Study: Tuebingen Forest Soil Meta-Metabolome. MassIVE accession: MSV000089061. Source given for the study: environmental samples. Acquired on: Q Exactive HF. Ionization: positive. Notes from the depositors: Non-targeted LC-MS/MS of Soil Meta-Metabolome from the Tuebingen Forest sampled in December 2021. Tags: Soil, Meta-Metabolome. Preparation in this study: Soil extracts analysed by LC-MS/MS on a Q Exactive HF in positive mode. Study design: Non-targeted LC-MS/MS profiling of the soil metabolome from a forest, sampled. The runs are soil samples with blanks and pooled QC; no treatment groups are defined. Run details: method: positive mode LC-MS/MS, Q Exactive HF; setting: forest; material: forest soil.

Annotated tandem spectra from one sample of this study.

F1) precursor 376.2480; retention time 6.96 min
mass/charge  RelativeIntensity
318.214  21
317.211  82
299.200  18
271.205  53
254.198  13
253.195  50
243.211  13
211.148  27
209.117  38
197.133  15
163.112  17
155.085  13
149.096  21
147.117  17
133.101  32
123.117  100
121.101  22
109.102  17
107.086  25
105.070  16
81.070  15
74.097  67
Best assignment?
Fragments: 317.211 C20H29O3+, 74.097 C4H12N+. The ion is C22H34NO4+. Class: Prenol lipids. Estimated probability 0.99.

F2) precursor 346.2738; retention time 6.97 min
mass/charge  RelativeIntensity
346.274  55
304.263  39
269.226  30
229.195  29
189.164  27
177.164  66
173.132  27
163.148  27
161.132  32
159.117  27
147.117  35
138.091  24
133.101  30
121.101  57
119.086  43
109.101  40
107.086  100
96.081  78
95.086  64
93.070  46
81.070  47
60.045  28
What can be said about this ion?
Assigned ions: 177.164 C13H21+, 119.086 C9H11+, 107.086 C8H11+, 95.086 C7H11+, 93.070 C7H9+, 81.070 C6H9+. Level 3: related to the [M+H]+ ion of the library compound, CC(C=CC1=C(C)CCCC1(C)C)=CC=CC(C)=CCNCCCC(=O)O, with -C2H2 (-26.0157 Da). (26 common, 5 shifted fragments) Likely C22H35NO2, observed as [M+H]+. The link is tentative.

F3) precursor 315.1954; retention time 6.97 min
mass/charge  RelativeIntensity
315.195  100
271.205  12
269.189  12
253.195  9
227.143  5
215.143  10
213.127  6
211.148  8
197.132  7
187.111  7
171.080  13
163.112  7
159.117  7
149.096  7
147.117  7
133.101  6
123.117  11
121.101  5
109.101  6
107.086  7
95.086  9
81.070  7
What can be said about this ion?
The ion is C20H27O3+. Estimated probability 1.00.
